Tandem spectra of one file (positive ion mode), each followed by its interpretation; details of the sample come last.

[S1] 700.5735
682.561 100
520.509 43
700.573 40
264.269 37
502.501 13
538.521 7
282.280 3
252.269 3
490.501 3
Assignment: HexCer 18:1;O2/16:0, C40H77NO8, [M+H]+; hexosylceramide by its class-specific fragments. Double-bond positions are not determined. RT = 6.1 min.
Assigned peaks: 700.573 = C40H78NO8+ precursor; 682.561 = C40H76NO7+ loss of H2O; 538.521 = C34H68NO3+ loss of C6H10O5; 520.509 = C34H66NO2+ loss of C6H12O6; 502.501 = C34H64NO+ loss of C6H14O7; 264.269 = C18H34N+

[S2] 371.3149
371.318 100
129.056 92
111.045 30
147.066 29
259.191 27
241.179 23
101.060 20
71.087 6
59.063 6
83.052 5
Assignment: Neutral formula C22H42O4 ([M+H]+); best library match Di(2-ethylhexyl) adipate, SMILES C(CCC(=O)OCC(CC)CCCC)CC(=O)OCC(CC)CCCC. Regioisomers cannot be ruled out by MS2. RT = 4.2 min.
Assigned peaks: 371.318 = C22H43O4+ precursor; 259.191 = C14H27O4+ loss of C8H16; 241.179 = C14H25O3+ loss of C8H18O; 147.066 = C6H11O4+; 129.056 = C6H9O3+; 111.045 = C6H7O2+; 101.060 = C5H9O2+

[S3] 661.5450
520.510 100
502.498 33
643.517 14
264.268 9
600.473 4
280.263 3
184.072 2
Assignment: No confident match or formula. RT = 5.9 min

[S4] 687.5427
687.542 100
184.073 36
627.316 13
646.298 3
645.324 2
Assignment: [M+H]+ of SM 33:2;O2, C38H75N2O6P (rule-based lipid annotation). RT = 4.9 min.
Assigned peaks: 687.542 = C38H76N2O6P+ precursor; 184.073 = C5H15NO4P+

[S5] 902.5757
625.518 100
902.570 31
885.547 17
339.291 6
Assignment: C47H85NO13P+; most likely C47H81O13P as [M+NH4]+. No structure assigned. Estimated probability 1.00. RT = 5.5 min.
Assigned peaks: 902.570 = C47H85NO13P+ precursor; 885.547 = C47H82O13P+ loss of NH3; 339.291 = C21H39O3+

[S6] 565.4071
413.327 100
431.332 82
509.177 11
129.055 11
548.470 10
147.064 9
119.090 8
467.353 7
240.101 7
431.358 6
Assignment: No confident match or formula. RT = 4.6 min

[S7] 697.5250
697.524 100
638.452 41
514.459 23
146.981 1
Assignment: Lipid SM 32:1;O2 (C37H75N2O6P, [M+Na]+); chains and positions are not fixed. Estimated probability 0.96. RT = 5.0 min.
Assigned peaks: 697.524 = C37H75N2NaO6P+ precursor; 638.452 = C34H66NNaO6P+ loss of C3H9N; 514.459 = C32H61NNaO2+ loss of C5H14NO4P

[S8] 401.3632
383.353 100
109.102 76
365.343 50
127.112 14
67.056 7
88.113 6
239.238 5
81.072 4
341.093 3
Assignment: C24H49O4+; most likely C24H48O4 as [M+H]+. No structure assigned. Estimated probability 1.00. RT = 3.6 min.
Assigned peaks: 383.353 = C24H47O3+ loss of H2O; 365.343 = C24H45O2+ loss of 2 H2O; 239.238 = C16H31O+ loss of C8H18O3; 127.112 = C8H15O+; 109.102 = C8H13+

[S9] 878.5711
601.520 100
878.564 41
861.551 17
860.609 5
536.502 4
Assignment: Fragments are those of a phosphatidylinositol. Mass fits PI 36:3, C45H81O13P, as [M+NH4]+. Only the total of carbons and double bonds is known. RT = 5.5 min.
Assigned peaks: 861.551 = C45H82O13P+ loss of NH3; 601.520 = C39H69O4+; 536.502 = C34H66NO3+

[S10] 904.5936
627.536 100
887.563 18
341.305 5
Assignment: C47H87NO13P+; most likely C47H83O13P as [M+NH4]+. No structure assigned. Estimated probability 0.99. RT = 6.0 min.
Assigned peaks: 887.563 = C47H84O13P+ loss of NH3; 627.536 = C41H71O4+; 341.305 = C21H41O3+

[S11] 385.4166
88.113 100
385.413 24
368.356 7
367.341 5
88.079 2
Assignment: Unknown. RT = 3.6 min

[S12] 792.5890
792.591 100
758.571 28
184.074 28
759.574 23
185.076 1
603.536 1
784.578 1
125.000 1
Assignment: [M+H]+ of PC O-38:6, C46H82NO7P (rule-based lipid annotation). RT = 6.2 min.
Assigned peaks: 792.591 = C46H83NO7P+ precursor; 184.074 = C5H15NO4P+

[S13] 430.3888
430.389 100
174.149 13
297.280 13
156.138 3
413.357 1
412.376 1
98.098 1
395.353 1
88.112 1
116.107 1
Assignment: C25H52NO4+; most likely C25H51NO4 as [M+H]+. No structure assigned. Likely class: Fatty Acyls. Estimated probability 0.98. RT = 4.3 min.
Assigned peaks: 430.389 = C25H52NO4+ precursor; 395.353 = C25H47O3+ loss of H2O + NH3; 297.280 = C19H37O2+ loss of C6H15NO2; 174.149 = C9H20NO2+; 156.138 = C9H18NO+; 116.107 = C6H14NO+; 88.112 = C5H14N+
Candidates for C25H51NO4 [M+H]+, with the chance of each: CCCCCCCCCCCCCCCC(=O)OC(C)CN(CC(C)O)CC(C)O (in silico) 0.17; not listed 0.83

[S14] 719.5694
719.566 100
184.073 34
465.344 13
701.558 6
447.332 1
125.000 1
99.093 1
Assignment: C39H80N2O7P+; most likely C39H79N2O7P as [M+H]+. No structure assigned. Estimated probability 0.92. RT = 4.8 min.
Assigned peaks: 719.566 = C39H80N2O7P+ precursor; 701.558 = C39H78N2O6P+ loss of H2O; 465.344 = C23H50N2O5P+; 184.073 = C5H15NO4P+

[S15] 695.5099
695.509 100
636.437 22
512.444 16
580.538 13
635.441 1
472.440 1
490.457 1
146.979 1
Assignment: Lipid SM 32:2;O2 (C37H73N2O6P, [M+Na]+); chains and positions are not fixed. Estimated probability 0.96. RT = 4.5 min.
Assigned peaks: 695.509 = C37H73N2NaO6P+ precursor; 636.437 = C34H64NNaO6P+ loss of C3H9N; 512.444 = C32H59NNaO2+ loss of C5H14NO4P

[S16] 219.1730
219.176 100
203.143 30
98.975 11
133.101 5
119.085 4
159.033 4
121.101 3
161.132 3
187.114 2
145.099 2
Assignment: Composition C15H23O+; not identified further. Estimated probability 1.00. RT = 5.6 min.
Assigned peaks: 219.176 = C15H23O+ precursor; 203.143 = C14H19O+ loss of CH4; 133.101 = C10H13+ loss of C5H10O; 121.101 = C9H13+ loss of C6H10O; 119.085 = C9H11+ loss of C6H12O
Candidates for C15H24O2 [M+H-H2O]+, with the chance of each: 3,5-Di-tert-butyl-4-hydroxybenzyl alcohol, CC(C)(C)c1cc(CO)cc(C(C)(C)C)c1O 0.30; not listed 0.70

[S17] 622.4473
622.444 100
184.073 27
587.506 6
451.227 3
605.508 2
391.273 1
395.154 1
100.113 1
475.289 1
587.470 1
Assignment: Fragments are those of a phosphatidylcholine. Mass fits PC 24:0, C32H64NO8P, as [M+H]+. RT = 3.6 min.
Assigned peaks: 622.444 = C32H65NO8P+ precursor; 184.073 = C5H15NO4P+

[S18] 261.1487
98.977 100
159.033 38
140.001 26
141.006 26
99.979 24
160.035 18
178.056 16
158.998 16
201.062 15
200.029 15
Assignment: No confident match or formula. RT = 3.6 min

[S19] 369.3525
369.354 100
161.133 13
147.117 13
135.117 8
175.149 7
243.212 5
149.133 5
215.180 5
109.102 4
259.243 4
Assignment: Composition C27H45+; not identified further. Likely class: Steroids and steroid derivatives. Estimated probability 1.00. RT = 5.9 min.
Assigned peaks: 369.354 = C27H45+ precursor; 259.243 = C19H31+ loss of C8H14; 243.212 = C18H27+ loss of C9H18; 215.180 = C16H23+ loss of C11H22; 175.149 = C13H19+ loss of C14H26; 161.133 = C12H17+; 149.133 = C11H17+; 147.117 = C11H15+; 135.117 = C10H15+; 109.102 = C8H13+

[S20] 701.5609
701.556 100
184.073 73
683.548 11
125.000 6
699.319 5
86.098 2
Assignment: [M+H]+ of SM 34:2;O2, C39H77N2O6P (rule-based lipid annotation). Sum composition; the individual chains are not resolved. RT = 5.2 min.
Assigned peaks: 701.556 = C39H78N2O6P+ precursor; 683.548 = C39H76N2O5P+ loss of H2O; 184.073 = C5H15NO4P+; 125.000 = C2H6O4P+

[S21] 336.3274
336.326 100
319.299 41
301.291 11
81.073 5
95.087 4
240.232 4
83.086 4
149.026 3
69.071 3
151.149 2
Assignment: Composition C22H42NO+; not identified further. Estimated probability 0.99. RT = 3.8 min.
Assigned peaks: 336.326 = C22H42NO+ precursor; 319.299 = C22H39O+ loss of NH3; 301.291 = C22H37+ loss of H2O + NH3; 240.232 = C15H30NO+ loss of C7H12; 151.149 = C11H19+ loss of C11H23NO; 95.087 = C7H11+; 83.086 = C6H11+; 69.071 = C5H9+

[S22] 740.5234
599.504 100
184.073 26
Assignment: Composition C41H75NO8P+; not identified further. Estimated probability 0.93. RT = 6.0 min.
Assigned peaks: 599.504 = C39H67O4+ loss of C2H8NO4P; 184.073 = C5H15NO4P+

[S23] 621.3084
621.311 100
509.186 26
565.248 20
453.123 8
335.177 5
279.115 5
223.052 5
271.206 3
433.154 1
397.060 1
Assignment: C33H51O7P2+; most likely C33H50O7P2 as [M+H]+. No structure assigned. Estimated probability 0.93. RT = 4.8 min.
Assigned peaks: 621.311 = C33H51O7P2+ precursor; 565.248 = C29H43O7P2+ loss of C4H8; 509.186 = C25H35O7P2+ loss of C8H16; 453.123 = C21H27O7P2+ loss of C12H24; 433.154 = C19H31O7P2+ loss of C14H20; 397.060 = C17H19O7P2+; 271.206 = C19H27O+; 223.052 = C11H12O3P+
Candidates for C33H50O7P2 [M+H]+, with the chance of each: CC(C)(C)c1ccc(OP2OCC3(CO2)COP(=O)(Oc2ccc(C(C)(C)C)cc2C(C)(C)C)OC3)c(C(C)(C)C)c1 0.30; CC(C)(C)c1ccc(OP2(=O)OCC3(CO2)COP(=O)(c2ccc(C(C)(C)C)cc2C(C)(C)C)OC3)c(C(C)(C)C)c1 (in silico) 0.04; not listed 0.66

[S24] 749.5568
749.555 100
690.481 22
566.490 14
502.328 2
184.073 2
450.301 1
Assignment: C41H79N2NaO6P+; most likely C41H79N2O6P as [M+Na]+. No structure assigned. Estimated probability 0.99. RT = 5.5 min.
Assigned peaks: 749.555 = C41H79N2NaO6P+ precursor; 690.481 = C38H70NNaO6P+ loss of C3H9N; 450.301 = C22H45NO6P+

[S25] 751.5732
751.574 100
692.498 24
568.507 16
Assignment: Lipid SM 36:2;O2 (C41H81N2O6P, [M+Na]+); chains and positions are not fixed. Estimated probability 0.90. RT = 6.0 min.
Assigned peaks: 751.574 = C41H81N2NaO6P+ precursor; 692.498 = C38H72NNaO6P+ loss of C3H9N

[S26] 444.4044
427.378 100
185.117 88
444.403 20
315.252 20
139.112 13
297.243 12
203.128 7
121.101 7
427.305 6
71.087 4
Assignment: C26H54NO4+; most likely C26H50O4 as [M+NH4]+. No structure assigned. Estimated probability 1.00. RT = 5.5 min.
Assigned peaks: 444.403 = C26H54NO4+ precursor; 427.378 = C26H51O4+ loss of NH3; 315.252 = C18H35O4+ loss of C8H19N; 203.128 = C10H19O4+; 185.117 = C10H17O3+; 139.112 = C9H15O+; 121.101 = C9H13+
Candidates for C26H50O4 [M+NH4]+, with the chance of each: Dioctyl sebacate, CCCCCCCCOC(=O)CCCCCCCCC(=O)OCCCCCCCC 0.30; bis (2ethylhexyl) sebacate, CCCCC(CC)COC(=O)CCCCCCCCC(=O)OCC(CC)CCCC 0.09; bis(6-methylheptyl) decanedioate, CC(C)CCCCCOC(=O)CCCCCCCCC(=O)OCCCCCC(C)C 0.07; not listed 0.54

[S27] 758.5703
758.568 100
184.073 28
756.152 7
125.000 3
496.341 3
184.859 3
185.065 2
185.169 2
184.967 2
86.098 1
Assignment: Lipid: PC 34:2 (C42H80NO8P, [M+H]+). Only the total of carbons and double bonds is known. RT = 6.1 min.
Assigned peaks: 758.568 = C42H81NO8P+ precursor; 496.341 = C24H51NO7P+; 184.073 = C5H15NO4P+; 125.000 = C2H6O4P+

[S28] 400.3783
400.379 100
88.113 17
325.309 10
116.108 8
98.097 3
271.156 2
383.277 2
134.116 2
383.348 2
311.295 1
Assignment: C24H50NO3+; most likely C24H49NO3 as [M+H]+. No structure assigned. Estimated probability 0.95. RT = 4.2 min.
Assigned peaks: 400.379 = C24H50NO3+ precursor; 325.309 = C21H41O2+ loss of C3H9NO; 311.295 = C20H39O2+ loss of C4H11NO; 116.108 = C6H14NO+; 98.097 = C6H12N+; 88.113 = C5H14N+
Candidates for C24H49NO3 [M+H]+, with the chance of each: N,N-bis(3-hydroxypropyl)octadecanamide, CCCCCCCCCCCCCCCCCC(=O)N(CCCO)CCCO 0.10; N,N-bis(2-hydroxypropyl)octadecanamide, CCCCCCCCCCCCCCCCCC(=O)N(CC(C)O)CC(C)O 0.04; not listed 0.86

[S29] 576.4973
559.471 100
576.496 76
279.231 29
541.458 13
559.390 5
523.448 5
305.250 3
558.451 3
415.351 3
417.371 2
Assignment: C36H66NO4+; most likely C36H62O4 as [M+NH4]+. No structure assigned. Estimated probability 0.95. RT = 3.7 min.
Assigned peaks: 576.496 = C36H66NO4+ precursor; 559.471 = C36H63O4+ loss of NH3; 279.231 = C18H31O2+

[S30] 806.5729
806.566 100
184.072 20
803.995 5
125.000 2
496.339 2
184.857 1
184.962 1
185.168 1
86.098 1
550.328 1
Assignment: Level 3: PC 38:6 | C46H80NO8P | [M+H]+. RT = 6.0 min.
Assigned peaks: 806.566 = C46H81NO8P+ precursor; 496.339 = C24H51NO7P+; 184.072 = C9H12O4+•; 125.000 = C2H6O4P+

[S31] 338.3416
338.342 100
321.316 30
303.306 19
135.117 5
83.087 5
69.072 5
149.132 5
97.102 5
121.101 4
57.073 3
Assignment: Composition C22H44NO+; not identified further. Likely class: Fatty Acyls. Estimated probability 1.00. RT = 4.5 min.
Assigned peaks: 338.342 = C22H44NO+ precursor; 321.316 = C22H41O+ loss of NH3; 303.306 = C22H39+ loss of H2O + NH3; 149.132 = C11H17+ loss of C11H27NO; 135.117 = C10H15+; 121.101 = C9H13+; 97.102 = C7H13+; 83.087 = C6H11+

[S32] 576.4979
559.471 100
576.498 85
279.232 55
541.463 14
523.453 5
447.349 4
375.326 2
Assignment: C36H66NO4+; most likely C36H62O4 as [M+NH4]+. No structure assigned. Estimated probability 0.98. RT = 4.0 min.
Assigned peaks: 576.498 = C36H66NO4+ precursor; 559.471 = C36H63O4+ loss of NH3; 541.463 = C36H61O3+ loss of H2O + NH3; 523.453 = C36H59O2+ loss of 2 H2O + NH3; 279.232 = C18H31O2+

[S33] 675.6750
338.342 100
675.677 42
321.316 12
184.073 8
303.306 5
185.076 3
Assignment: Composition C44H87N2O2+; not identified further. Likely class: Fatty Acyls. Estimated probability 0.98. RT = 4.5 min.
Assigned peaks: 675.677 = C44H87N2O2+ precursor; 338.342 = C22H44NO+; 321.316 = C22H41O+; 303.306 = C22H39+

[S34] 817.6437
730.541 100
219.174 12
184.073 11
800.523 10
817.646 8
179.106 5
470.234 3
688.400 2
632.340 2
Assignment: No annotation. RT = 5.5 min

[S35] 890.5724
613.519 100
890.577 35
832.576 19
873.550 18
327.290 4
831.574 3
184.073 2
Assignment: phosphatidylinositol; PI 37:4; C46H81O13P; [M+NH4]+. RT = 5.7 min.
Assigned peaks: 890.577 = C46H85NO13P+ precursor; 873.550 = C46H82O13P+ loss of NH3; 613.519 = C40H69O4+; 327.290 = C20H39O3+

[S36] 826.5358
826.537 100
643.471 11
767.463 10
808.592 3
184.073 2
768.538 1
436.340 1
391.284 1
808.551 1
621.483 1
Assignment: C46H78NNaO8P+; most likely C46H78NO8P as [M+Na]+. No structure assigned. Estimated probability 0.98. RT = 5.4 min.
Assigned peaks: 826.537 = C46H78NNaO8P+ precursor; 767.463 = C43H69NaO8P+ loss of C3H9N; 436.340 = C24H47NNaO4+

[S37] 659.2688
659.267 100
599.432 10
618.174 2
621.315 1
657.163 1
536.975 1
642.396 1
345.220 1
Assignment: Unassigned. RT = 4.6 min

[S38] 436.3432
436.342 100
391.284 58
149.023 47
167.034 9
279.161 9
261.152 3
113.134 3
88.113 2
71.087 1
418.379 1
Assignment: C26H46NO4+; most likely C26H42O4 as [M+NH4]+. No structure assigned. Estimated probability 0.94. RT = 3.8 min.
Assigned peaks: 436.342 = C26H46NO4+ precursor; 391.284 = C24H39O4+ loss of C2H7N; 279.161 = C16H23O4+ loss of C10H23N; 167.034 = C8H7O4+; 149.023 = C8H5O3+; 113.134 = C8H17+

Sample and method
Sample origin: Homo sapiens
Study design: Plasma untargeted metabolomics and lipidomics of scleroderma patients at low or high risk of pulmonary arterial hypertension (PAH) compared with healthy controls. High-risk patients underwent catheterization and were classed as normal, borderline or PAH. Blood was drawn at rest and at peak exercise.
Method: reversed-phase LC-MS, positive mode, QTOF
Material: plasma
Treatment: rest
Clinical group: healthy control
Dataset: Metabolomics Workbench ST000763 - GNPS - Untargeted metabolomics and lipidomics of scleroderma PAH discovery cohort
